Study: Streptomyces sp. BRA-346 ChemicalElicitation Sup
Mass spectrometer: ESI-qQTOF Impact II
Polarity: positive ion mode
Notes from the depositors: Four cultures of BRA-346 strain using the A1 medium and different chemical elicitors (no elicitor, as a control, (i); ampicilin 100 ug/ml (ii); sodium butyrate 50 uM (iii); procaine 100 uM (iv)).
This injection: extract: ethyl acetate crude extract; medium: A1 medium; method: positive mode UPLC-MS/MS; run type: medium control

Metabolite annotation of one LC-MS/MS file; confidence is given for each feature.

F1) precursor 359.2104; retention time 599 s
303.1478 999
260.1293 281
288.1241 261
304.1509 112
Composition C24H27N2O+; not identified further.
Fragment ions: 260.1293 C18H16N2+•; 288.1241 C19H16N2O+•; 303.1478 C20H19N2O+ loss of C4H8

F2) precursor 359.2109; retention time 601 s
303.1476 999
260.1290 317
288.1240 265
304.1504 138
Composition C24H27N2O+; not identified further.
Fragment ions: 260.1290 C18H16N2+•; 288.1240 C19H16N2O+•; 303.1476 C20H19N2O+ loss of C4H8

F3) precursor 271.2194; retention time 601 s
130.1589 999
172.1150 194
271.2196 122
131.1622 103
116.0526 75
Ion C15H31N2S+, likely [M+H]+ of C15H30N2S; structure open.
Fragment ions: 116.0526 C5H10NS+; 130.1589 C8H20N+; 172.1150 C9H18NS+ loss of C6H13N; 271.2196 precursor
Ranked candidates for C15H30N2S [M+H]+: 1,1-dibutyl-3-cyclohexylthiourea, CCCCN(CCCC)C(=S)NC1CCCCC1: 36%; 3-cyclohexyl-1,1-bis(2-methylpropyl)thiourea, CC(C)CN(CC(C)C)C(=S)NC1CCCCC1: 15%; not listed: 49%

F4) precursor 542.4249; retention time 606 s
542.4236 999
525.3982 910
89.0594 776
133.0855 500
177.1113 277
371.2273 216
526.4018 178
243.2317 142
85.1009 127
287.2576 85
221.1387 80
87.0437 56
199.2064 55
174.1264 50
Ion C27H60NO9+, likely [M+NH4]+ of C27H56O9; structure open.
Fragment ions: 85.1009 C6H13+; 87.0437 C4H7O2+; 89.0594 C4H9O2+; 133.0855 C6H13O3+; 174.1264 C12H16N+; 177.1113 C8H17O4+; 221.1387 C10H21O5+; 243.2317 C15H31O2+; 287.2576 C17H35O3+; 371.2273 C16H35O9+; 525.3982 C27H57O9+ loss of NH3; 542.4236 precursor
Ranked candidates for C27H56O9 [M+NH4]+: CCCCCCCCCCCOCCOCCOCCOCCOCCOCCOCCOCCO: 50%; not listed: 50%

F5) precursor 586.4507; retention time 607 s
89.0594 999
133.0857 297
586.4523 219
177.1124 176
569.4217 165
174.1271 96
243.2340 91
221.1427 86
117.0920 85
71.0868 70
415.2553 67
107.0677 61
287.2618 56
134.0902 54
Ion C29H64NO10+, likely [M+NH4]+ of C29H60O10; structure open.
Fragment ions: 89.0594 C4H9O2+; 133.0857 C6H13O3+; 174.1271 C12H16N+; 177.1124 C8H17O4+; 586.4523 precursor
Ranked candidates for C29H60O10 [M+NH4]+: CCCCCCCCCCCOCCOCCOCCOCCOCCOCCOCCOCCOCCO: 52%; not listed: 48%

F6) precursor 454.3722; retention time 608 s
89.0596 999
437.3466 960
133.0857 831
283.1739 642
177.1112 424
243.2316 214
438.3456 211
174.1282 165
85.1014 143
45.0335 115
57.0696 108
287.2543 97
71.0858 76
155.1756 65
Ion C23H52NO7+, likely [M+NH4]+ of C23H48O7; structure open.
Fragment ions: 45.0335 C2H5O+; 57.0696 C4H9+; 71.0858 C5H11+; 85.1014 C6H13+; 89.0596 C4H9O2+; 133.0857 C6H13O3+; 174.1282 C12H16N+; 177.1112 C8H17O4+; 243.2316 C15H31O2+; 283.1739 C12H27O7+; 437.3466 C23H49O7+ loss of NH3
Ranked candidates for C23H48O7 [M+NH4]+: CCCCCCCCCCCOCCOCCOCCOCCOCCOCCO: 39%; CCCCCCCCCC(C)OCCOCCOCCOCCOCCOCCO (in silico): 3%; not listed: 58%

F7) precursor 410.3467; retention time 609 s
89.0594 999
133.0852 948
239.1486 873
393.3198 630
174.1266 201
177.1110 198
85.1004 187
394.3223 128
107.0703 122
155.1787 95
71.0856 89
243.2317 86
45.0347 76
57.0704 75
Composition C21H48NO6+; not identified further.
Fragment ions: 57.0704 C4H9+; 71.0856 C5H11+; 85.1004 C6H13+; 107.0703 C4H11O3+; 155.1787 C11H23+; 174.1266 C12H16N+; 239.1486 C10H23O6+; 393.3198 C21H45O6+ loss of NH3

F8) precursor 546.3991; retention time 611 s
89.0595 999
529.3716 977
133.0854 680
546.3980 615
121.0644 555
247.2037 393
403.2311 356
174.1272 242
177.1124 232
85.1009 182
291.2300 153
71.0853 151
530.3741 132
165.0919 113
Composition C29H56NO8+; not identified further. Likely class: Phenol ethers.
Fragment ions: 71.0853 C5H11+; 85.1009 C6H13+; 121.0644 C8H9O+; 174.1272 C12H16N+; 291.2300 C19H31O2+; 403.2311 C20H35O8+; 529.3716 C29H53O8+ loss of NH3; 546.3980 precursor

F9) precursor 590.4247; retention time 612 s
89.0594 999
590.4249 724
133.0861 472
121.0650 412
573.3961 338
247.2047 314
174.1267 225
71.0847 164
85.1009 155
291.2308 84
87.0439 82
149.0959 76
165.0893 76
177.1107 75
Composition C31H60NO9+; not identified further.
Fragment ions: 71.0847 C5H11+; 85.1009 C6H13+; 87.0439 C4H7O2+; 121.0650 C8H9O+; 149.0959 C10H13O+; 174.1267 C12H16N+; 247.2047 C17H27O+; 291.2308 C19H31O2+; 573.3961 C31H57O9+ loss of NH3; 590.4249 precursor

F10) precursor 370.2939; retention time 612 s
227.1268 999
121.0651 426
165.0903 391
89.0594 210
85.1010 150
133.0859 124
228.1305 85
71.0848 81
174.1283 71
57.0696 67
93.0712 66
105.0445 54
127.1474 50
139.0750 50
Ion C21H40NO4+, likely [M+NH4]+ of C21H36O4; structure open.
Fragment ions: 57.0696 C4H9+; 71.0848 C5H11+; 85.1010 C6H13+; 121.0651 C8H9O+; 127.1474 C9H19+; 139.0750 C8H11O2+; 165.0903 C10H13O2+; 227.1268 C12H19O4+
Ranked candidates for C21H36O4 [M+NH4]+: CCCCCCC(C)(C)c1ccc(OCCOCCOCCO)cc1: 29%; not listed: 71%

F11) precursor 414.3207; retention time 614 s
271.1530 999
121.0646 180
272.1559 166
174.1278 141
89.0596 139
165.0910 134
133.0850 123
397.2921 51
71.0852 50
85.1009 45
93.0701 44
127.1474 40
Composition C23H44NO5+; not identified further.
Fragment ions: 71.0852 C5H11+; 85.1009 C6H13+; 93.0701 C7H9+; 121.0646 C8H9O+; 127.1474 C9H19+; 165.0910 C10H13O2+; 174.1278 C12H16N+; 271.1530 C14H23O5+; 397.2921 C23H41O5+ loss of NH3

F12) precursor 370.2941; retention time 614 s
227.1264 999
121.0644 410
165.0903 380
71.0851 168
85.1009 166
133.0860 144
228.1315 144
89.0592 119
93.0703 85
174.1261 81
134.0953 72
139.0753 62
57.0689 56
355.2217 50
Ion C21H40NO4+, likely [M+NH4]+ of C21H36O4; structure open.
Fragment ions: 57.0689 C4H9+; 71.0851 C5H11+; 85.1009 C6H13+; 93.0703 C7H9+; 121.0644 C8H9O+; 139.0753 C8H11O2+; 165.0903 C10H13O2+; 227.1264 C12H19O4+
Ranked candidates for C21H36O4 [M+NH4]+: CCCCCCC(C)(C)c1ccc(OCCOCCOCCO)cc1: 29%; not listed: 71%

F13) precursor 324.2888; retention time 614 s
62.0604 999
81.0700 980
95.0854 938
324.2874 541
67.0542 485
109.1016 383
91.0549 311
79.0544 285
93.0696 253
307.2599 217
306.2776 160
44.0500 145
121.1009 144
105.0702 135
N-acylethanolamine; NAE 18:2; C20H37NO2; [M+H]+.
Fragment ions: 44.0500 C2H6N+; 62.0604 C2H8NO+; 67.0542 C5H7+; 79.0544 C6H7+; 81.0700 C6H9+; 91.0549 C7H7+; 93.0696 C7H9+; 95.0854 C7H11+; 105.0702 C8H9+; 109.1016 C8H13+; 121.1009 C9H13+; 306.2776 C20H36NO+ loss of H2O; 324.2874 precursor

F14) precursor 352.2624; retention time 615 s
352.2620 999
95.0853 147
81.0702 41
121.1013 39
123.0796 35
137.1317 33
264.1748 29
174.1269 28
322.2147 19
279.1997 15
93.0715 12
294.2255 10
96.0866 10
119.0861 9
Composition C24H34NO+; not identified further.
Fragment ions: 81.0702 C6H9+; 95.0853 C7H11+; 119.0861 C9H11+; 121.1013 C9H13+; 123.0796 C8H11O+; 137.1317 C10H17+; 174.1269 C12H16N+; 264.1748 C19H22N+ loss of C5H12O; 322.2147 C22H28NO+ loss of C2H6; 352.2620 precursor

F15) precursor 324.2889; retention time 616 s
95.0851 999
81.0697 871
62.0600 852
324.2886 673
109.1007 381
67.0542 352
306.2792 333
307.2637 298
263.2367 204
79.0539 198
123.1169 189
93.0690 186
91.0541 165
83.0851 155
Fragments are those of a N-acylethanolamine. Mass fits NAE 18:2, C20H37NO2, as [M+H]+.
Fragment ions: 62.0600 C2H8NO+; 67.0542 C5H7+; 79.0539 C6H7+; 81.0697 C6H9+; 83.0851 C6H11+; 91.0541 C7H7+; 93.0690 C7H9+; 95.0851 C7H11+; 109.1007 C8H13+; 123.1169 C9H15+; 263.2367 C18H31O+ loss of C2H7NO; 306.2792 C20H36NO+ loss of H2O; 307.2637 C20H35O2+ loss of NH3; 324.2886 precursor

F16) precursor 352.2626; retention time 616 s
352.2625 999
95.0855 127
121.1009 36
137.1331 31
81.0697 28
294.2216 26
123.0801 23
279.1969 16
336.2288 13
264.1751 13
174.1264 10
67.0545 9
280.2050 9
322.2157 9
Composition C24H34NO+; not identified further.
Fragment ions: 67.0545 C5H7+; 81.0697 C6H9+; 95.0855 C7H11+; 121.1009 C9H13+; 123.0801 C8H11O+; 174.1264 C12H16N+; 264.1751 C19H22N+ loss of C5H12O; 279.1969 C20H25N+•; 280.2050 C20H26N+ loss of C4H8O; 294.2216 C21H28N+ loss of C3H6O; 322.2157 C22H28NO+ loss of C2H6; 352.2625 precursor

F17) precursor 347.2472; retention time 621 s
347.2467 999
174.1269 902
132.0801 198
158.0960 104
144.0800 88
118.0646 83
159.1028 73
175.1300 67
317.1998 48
Ion C24H31N2+. It halves on fragmentation, so it may be [2M+H]+ of C12H15N.
Fragment ions: 118.0646 C8H8N+; 132.0801 C9H10N+; 144.0800 C10H10N+; 158.0960 C11H12N+; 174.1269 C12H16N+; 317.1998 C22H25N2+ loss of C2H6; 347.2467 precursor

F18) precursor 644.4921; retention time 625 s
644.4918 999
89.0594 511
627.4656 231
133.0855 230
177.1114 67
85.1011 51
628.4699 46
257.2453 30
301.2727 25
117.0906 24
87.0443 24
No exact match. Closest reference: Polidocanol, CCCCCCCCCCCCOCCOCCOCCOCCOCCOCCOCCOCCOCCO ([M+NH4]+ 600.4681), shifted by +44.0262 (+C2H4O). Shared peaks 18, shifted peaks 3. So [M+NH4]+ of C32H66O11. The link is tentative.
Fragment ions: 85.1011 C6H13+; 87.0443 C4H7O2+; 89.0594 C4H9O2+; 117.0906 C6H13O2+; 133.0855 C6H13O3+; 177.1114 C8H17O4+; 301.2727 C18H37O3+; 627.4656 C32H67O11+ loss of NH3; 644.4918 precursor

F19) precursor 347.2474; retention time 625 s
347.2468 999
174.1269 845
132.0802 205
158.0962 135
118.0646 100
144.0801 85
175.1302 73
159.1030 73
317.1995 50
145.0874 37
C24H31N2+: either [2M+H]+ of C12H15N, whose ion is the main fragment, or one molecule of that size.
Fragment ions: 118.0646 C8H8N+; 132.0802 C9H10N+; 144.0801 C10H10N+; 158.0962 C11H12N+; 174.1269 C12H16N+; 317.1995 C22H25N2+ loss of C2H6; 347.2468 precursor

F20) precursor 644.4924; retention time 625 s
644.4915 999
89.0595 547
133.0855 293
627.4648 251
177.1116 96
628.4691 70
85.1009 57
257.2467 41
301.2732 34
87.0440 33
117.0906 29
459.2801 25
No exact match. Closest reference: Polidocanol, CCCCCCCCCCCCOCCOCCOCCOCCOCCOCCOCCOCCOCCO ([M+NH4]+ 600.4681), shifted by +44.0262 (+C2H4O). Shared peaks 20, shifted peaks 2. Formula C32H66O11, [M+NH4]+. The formula is firmer than the structure.
Fragment ions: 85.1009 C6H13+; 87.0440 C4H7O2+; 89.0595 C4H9O2+; 117.0906 C6H13O2+; 133.0855 C6H13O3+; 177.1116 C8H17O4+; 257.2467 C16H33O2+; 301.2732 C18H37O3+; 459.2801 C20H43O11+; 627.4648 C32H67O11+ loss of NH3; 644.4915 precursor

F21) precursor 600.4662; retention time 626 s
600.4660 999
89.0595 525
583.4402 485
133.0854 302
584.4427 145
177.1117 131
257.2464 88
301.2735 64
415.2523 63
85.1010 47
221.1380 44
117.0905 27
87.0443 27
Level 3: C30H62O10 | [M+NH4]+ | Polidocanol or isomer | C(CCCC)CCCCCCCOCCOCCOCCOCCOCCOCCOCCOCCOCCO The spectrum does not place double bonds or branches.
Fragment ions: 85.1010 C6H13+; 87.0443 C4H7O2+; 89.0595 C4H9O2+; 117.0905 C6H13O2+; 133.0854 C6H13O3+; 177.1117 C8H17O4+; 221.1380 C10H21O5+; 257.2464 C16H33O2+; 301.2735 C18H37O3+; 415.2523 C18H39O10+; 583.4402 C30H63O10+ loss of NH3; 600.4660 precursor

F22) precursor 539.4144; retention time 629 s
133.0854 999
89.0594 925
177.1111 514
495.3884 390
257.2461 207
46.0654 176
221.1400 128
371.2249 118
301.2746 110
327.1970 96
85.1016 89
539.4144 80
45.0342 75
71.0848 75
Ion C28H59O9+, likely [M+H]+ of C28H58O9; structure open. Likely class: Organooxygen compounds.
Fragment ions: 45.0342 C2H5O+; 71.0848 C5H11+; 85.1016 C6H13+; 89.0594 C4H9O2+; 133.0854 C6H13O3+; 177.1111 C8H17O4+; 257.2461 C16H33O2+; 371.2249 C16H35O9+; 495.3884 C26H55O8+ loss of C2H4O; 539.4144 precursor
Ranked candidates for C28H58O9 [M+H]+: Octaethylene glycol monododecyl ether, CCCCCCCCCCCCOCCOCCOCCOCCOCCOCCOCCOCCO: 50%; not listed: 50%

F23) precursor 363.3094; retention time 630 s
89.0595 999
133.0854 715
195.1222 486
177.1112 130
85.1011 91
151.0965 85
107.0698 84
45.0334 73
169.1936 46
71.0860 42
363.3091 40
Composition C20H43O5+; not identified further. Likely class: Organooxygen compounds.
Fragment ions: 45.0334 C2H5O+; 71.0860 C5H11+; 85.1011 C6H13+; 107.0698 C4H11O3+; 151.0965 C6H15O4+; 169.1936 C12H25+; 195.1222 C8H19O5+; 363.3091 precursor

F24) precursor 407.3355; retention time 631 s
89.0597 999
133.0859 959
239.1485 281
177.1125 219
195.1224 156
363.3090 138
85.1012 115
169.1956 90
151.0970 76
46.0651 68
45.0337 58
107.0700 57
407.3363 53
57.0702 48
Level 2: Laureth-5 | C22H46O6 | [M+H]+ | CCCCCCCCCCCCOCCOCCOCCOCCOCCO Branching and double-bond position are not determined by this spectrum.
Fragment ions: 45.0337 C2H5O+; 57.0702 C4H9+; 85.1012 C6H13+; 151.0970 C6H15O4+; 169.1956 C12H25+; 195.1224 C8H19O5+; 239.1485 C10H23O6+; 407.3363 precursor

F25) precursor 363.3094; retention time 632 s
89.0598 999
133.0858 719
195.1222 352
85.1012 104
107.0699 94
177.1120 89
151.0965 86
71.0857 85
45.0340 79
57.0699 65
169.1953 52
Composition C20H43O5+; not identified further.
Fragment ions: 45.0340 C2H5O+; 57.0699 C4H9+; 71.0857 C5H11+; 85.1012 C6H13+; 107.0699 C4H11O3+; 151.0965 C6H15O4+; 169.1953 C12H25+; 195.1222 C8H19O5+

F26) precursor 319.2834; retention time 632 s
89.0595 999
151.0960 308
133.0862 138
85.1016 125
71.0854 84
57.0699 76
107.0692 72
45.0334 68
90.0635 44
Level 2: Triethylene Glycol Monododecyl Ether | C18H38O4 | [M+H]+ | CCCCCCCCCCCCOCCOCCOCCO Chain, branch and double-bond positions are not determined.
Fragment ions: 57.0699 C4H9+; 71.0854 C5H11+; 85.1016 C6H13+; 107.0692 C4H11O3+; 151.0960 C6H15O4+

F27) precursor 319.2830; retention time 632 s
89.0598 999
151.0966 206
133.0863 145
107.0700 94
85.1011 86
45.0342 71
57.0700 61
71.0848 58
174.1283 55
[M+H]+ of Triethylene Glycol Monododecyl Ether (C18H38O4); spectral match. CCCCCCCCCCCCOCCOCCOCCO Branching and double-bond position are not determined by this spectrum.
Fragment ions: 57.0700 C4H9+; 71.0848 C5H11+; 85.1011 C6H13+; 107.0700 C4H11O3+; 151.0966 C6H15O4+

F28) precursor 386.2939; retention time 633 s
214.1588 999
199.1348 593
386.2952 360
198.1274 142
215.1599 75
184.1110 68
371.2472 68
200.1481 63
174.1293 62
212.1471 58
Unknown.

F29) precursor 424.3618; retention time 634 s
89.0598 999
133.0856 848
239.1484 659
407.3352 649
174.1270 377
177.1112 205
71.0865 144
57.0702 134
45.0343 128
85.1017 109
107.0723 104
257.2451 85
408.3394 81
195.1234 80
Composition C22H50NO6+; not identified further.
Fragment ions: 45.0343 C2H5O+; 57.0702 C4H9+; 85.1017 C6H13+; 174.1270 C12H16N+; 239.1484 C10H23O6+; 407.3352 C22H47O6+ loss of NH3

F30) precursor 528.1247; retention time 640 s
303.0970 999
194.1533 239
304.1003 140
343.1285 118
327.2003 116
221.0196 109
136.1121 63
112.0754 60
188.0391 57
No annotation.
